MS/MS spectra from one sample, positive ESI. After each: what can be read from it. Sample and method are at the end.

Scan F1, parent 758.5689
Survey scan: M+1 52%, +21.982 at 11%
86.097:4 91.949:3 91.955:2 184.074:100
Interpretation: PC 34:2, C42H80NO8P, [M+H]+; phosphatidylcholine by its class-specific fragments. Only the total of carbons and double bonds is known. Eluted at 866 s. Energy setting: 27.5.

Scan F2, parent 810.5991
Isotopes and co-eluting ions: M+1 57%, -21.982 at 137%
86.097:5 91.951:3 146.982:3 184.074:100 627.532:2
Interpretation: Fragments: 184.074 C5H15NO4P+, 86.097 C5H12N+. C46H85NO8P+; most likely C46H84NO8P as [M+H]+. No structure assigned. Eluted at 872 s. Energy setting: 27.5.

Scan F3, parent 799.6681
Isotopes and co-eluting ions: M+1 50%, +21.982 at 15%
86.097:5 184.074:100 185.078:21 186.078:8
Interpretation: Peaks explained: 184.074 C5H15NO4P+, 86.097 C5H12N+. [M+H]+ of SM 41:2;O2, C46H91N2O6P (rule-based lipid annotation). Only the total of carbons and double bonds is known. Eluted at 875 s. Energy setting: 27.5.

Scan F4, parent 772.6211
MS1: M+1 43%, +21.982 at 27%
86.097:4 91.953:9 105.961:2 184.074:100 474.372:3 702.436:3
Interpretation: Fragments: 184.074 C5H15NO4P+, 86.097 C5H12N+. [M+H]+ of PC O-36:2, C44H86NO7P (rule-based lipid annotation). Only the total of carbons and double bonds is known. Eluted at 876 s. Energy setting: 27.5.

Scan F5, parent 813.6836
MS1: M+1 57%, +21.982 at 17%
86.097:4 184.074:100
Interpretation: sphingomyelin; SM 42:2;O2; C47H93N2O6P; [M+H]+. Eluted at 878 s. Energy setting: 27.5.

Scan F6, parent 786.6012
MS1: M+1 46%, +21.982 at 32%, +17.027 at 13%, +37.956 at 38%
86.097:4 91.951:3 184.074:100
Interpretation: The ion is C44H85NO8P+. Eluted at 884 s. Energy setting: 27.5.

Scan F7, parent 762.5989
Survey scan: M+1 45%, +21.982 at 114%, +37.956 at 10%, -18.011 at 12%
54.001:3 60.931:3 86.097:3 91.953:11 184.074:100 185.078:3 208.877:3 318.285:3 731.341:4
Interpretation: Fragments are those of a phosphatidylcholine. Mass fits PC 34:0, C42H84NO8P, as [M+H]+. Eluted at 884 s. Energy setting: 27.5.

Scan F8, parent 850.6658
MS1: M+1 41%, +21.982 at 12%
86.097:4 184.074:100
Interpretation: Assigned ions: 184.074 C5H15NO4P+, 86.097 C5H12N+. Level 3: PC O-42:5 | C50H92NO7P | [M+H]+. Sum composition; the individual chains are not resolved. Eluted at 889 s. Energy setting: 27.5.

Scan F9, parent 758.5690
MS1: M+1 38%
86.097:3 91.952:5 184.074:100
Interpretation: PC 34:2, C42H80NO8P, [M+H]+; phosphatidylcholine by its class-specific fragments. Only the total of carbons and double bonds is known. Eluted at 889 s. Energy setting: 27.5.

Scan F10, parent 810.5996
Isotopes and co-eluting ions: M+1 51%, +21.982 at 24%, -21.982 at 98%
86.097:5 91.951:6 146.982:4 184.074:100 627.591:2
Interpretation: Fragments: 184.074 C5H15NO4P+, 86.097 C5H12N+. C46H85NO8P+; most likely C46H84NO8P as [M+H]+. No structure assigned. Eluted at 895 s. Energy setting: 27.5.

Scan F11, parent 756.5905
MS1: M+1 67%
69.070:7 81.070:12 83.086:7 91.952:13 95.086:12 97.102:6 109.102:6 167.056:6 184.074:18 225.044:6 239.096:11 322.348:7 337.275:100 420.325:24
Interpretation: Main product ions: 420.325 C22H47NO4P+, 337.275 C21H37O3+, 322.348 C22H44N+, 184.074 C5H15NO4P+, 95.086 C7H11+, 81.070 C6H9+. The ion is C43H83NO7P+. Eluted at 902 s. Energy setting: 27.5.

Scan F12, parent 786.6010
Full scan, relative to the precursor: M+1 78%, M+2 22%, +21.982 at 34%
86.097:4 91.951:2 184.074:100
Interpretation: The ion is C44H85NO8P+. Eluted at 907 s. Energy setting: 27.5.

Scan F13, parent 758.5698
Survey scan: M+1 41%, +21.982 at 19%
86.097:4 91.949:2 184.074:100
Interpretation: PC 34:2, C42H80NO8P, [M+H]+; phosphatidylcholine by its class-specific fragments. Sum composition; the individual chains are not resolved. Eluted at 914 s. Energy setting: 27.5.

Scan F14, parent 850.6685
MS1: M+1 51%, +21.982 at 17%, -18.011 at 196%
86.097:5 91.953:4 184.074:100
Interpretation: Main product ions: 184.074 C5H15NO4P+, 86.097 C5H12N+. Lipid: PC O-42:5 (C50H92NO7P, [M+H]+). Eluted at 924 s. Energy setting: 27.5.

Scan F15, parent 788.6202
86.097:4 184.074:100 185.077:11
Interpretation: C44H87NO8P+; most likely C44H86NO8P as [M+H]+. No structure assigned. Eluted at 927 s. Energy setting: 27.5.

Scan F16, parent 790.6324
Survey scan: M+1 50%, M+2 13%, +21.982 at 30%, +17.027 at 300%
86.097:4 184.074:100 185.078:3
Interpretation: Lipid: PC 36:0 (C44H88NO8P, [M+H]+). Only the total of carbons and double bonds is known. Eluted at 930 s. Energy setting: 27.5.

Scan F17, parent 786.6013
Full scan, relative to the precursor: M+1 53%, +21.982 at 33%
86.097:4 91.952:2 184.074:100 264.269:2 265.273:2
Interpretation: Level 3: PC 36:2 | C44H84NO8P | [M+H]+. Sum composition; the individual chains are not resolved. Eluted at 930 s. Energy setting: 27.5.

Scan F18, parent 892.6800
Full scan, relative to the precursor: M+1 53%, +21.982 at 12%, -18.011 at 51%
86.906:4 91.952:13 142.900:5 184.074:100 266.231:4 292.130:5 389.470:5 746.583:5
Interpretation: Fragment formulas: 746.583 C45H81NO5P+, 292.130 C12H23NO5P+, 184.074 C5H15NO4P+. phosphatidylcholine; PC 44:5; C52H94NO8P; [M+H]+. Only the total of carbons and double bonds is known. Eluted at 934 s. Energy setting: 27.5.

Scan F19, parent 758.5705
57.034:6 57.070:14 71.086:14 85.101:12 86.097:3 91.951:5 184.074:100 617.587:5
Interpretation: Fragment formulas: 184.074 C5H15NO4P+, 85.101 C6H13+, 71.086 C5H11+, 57.070 C4H9+. C42H81NO8P+; most likely C42H80NO8P as [M+H]+. No structure assigned. Likely class: Glycerophospholipids. Eluted at 936 s. Energy setting: 27.5.

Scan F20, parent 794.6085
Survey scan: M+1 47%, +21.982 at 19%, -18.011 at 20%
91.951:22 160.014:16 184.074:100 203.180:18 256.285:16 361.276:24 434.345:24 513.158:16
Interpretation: [M+H]+ of PC O-38:5, C46H84NO7P (rule-based lipid annotation). Sum composition; the individual chains are not resolved. Eluted at 941 s. Energy setting: 27.5.

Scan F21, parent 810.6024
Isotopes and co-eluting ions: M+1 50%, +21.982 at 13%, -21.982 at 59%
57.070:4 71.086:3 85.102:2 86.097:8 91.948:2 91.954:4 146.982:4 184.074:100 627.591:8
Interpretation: Main product ions: 184.074 C5H15NO4P+, 86.097 C5H12N+, 57.070 C4H9+. C46H85NO8P+; most likely C46H84NO8P as [M+H]+. No structure assigned. Eluted at 942 s. Energy setting: 27.5.

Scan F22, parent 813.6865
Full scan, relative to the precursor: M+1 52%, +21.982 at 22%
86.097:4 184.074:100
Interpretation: C47H94N2O6P+; most likely C47H93N2O6P as [M+H]+. No structure assigned. Eluted at 946 s. Energy setting: 27.5.

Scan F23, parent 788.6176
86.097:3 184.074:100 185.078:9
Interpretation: C44H87NO8P+; most likely C44H86NO8P as [M+H]+. No structure assigned. Likely class: Glycerophospholipids. Eluted at 950 s. Energy setting: 27.5.

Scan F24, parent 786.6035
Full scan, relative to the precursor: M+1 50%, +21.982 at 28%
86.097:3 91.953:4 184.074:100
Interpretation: PC 36:2, C44H84NO8P, [M+H]+; phosphatidylcholine by its class-specific fragments. Eluted at 952 s. Energy setting: 27.5.

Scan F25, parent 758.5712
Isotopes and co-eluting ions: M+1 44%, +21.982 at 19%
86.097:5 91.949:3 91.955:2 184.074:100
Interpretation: Fragment formulas: 184.074 C5H15NO4P+, 86.097 C5H12N+. Lipid: PC 34:2 (C42H80NO8P, [M+H]+). Eluted at 957 s. Energy setting: 27.5.

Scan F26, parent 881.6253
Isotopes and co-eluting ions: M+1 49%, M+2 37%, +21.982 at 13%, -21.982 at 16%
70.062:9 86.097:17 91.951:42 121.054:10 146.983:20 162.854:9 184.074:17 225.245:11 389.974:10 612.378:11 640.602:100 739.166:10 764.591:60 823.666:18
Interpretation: Unknown. Eluted at 958 s. Energy setting: 27.5.

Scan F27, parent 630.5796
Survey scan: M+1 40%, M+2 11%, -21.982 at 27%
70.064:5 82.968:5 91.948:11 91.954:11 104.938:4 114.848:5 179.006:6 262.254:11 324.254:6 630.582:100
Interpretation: No confident match or formula. Eluted at 963 s. Energy setting: 27.5.

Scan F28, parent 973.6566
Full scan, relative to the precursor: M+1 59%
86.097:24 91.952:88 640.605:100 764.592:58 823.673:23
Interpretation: Unknown. Eluted at 963 s. Energy setting: 27.5.

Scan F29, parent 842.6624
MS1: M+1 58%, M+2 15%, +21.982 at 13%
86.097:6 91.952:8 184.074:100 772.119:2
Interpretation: Fragments: 184.074 C5H15NO4P+, 86.097 C5H12N+. Level 3: PC 40:2 | C48H92NO8P | [M+H]+. Only the total of carbons and double bonds is known. Eluted at 966 s. Energy setting: 27.5.

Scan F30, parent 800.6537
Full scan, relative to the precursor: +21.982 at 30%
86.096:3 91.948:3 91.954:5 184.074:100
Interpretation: [M+H]+ of PC O-38:2, C46H90NO7P (rule-based lipid annotation). Eluted at 966 s. Energy setting: 27.5.

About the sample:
Sample origin: Mus musculus
Mass spectrometer: Thermo Q Exactive Orbitrap
Treatment: dimethyl fumarate
Medium: high-fat diet
Material: blood plasma
This injection: sample source: Plasma; chromatography: Reversed phase; Thermo Acclaim C30 (150 x 2.1mm,3um)
Data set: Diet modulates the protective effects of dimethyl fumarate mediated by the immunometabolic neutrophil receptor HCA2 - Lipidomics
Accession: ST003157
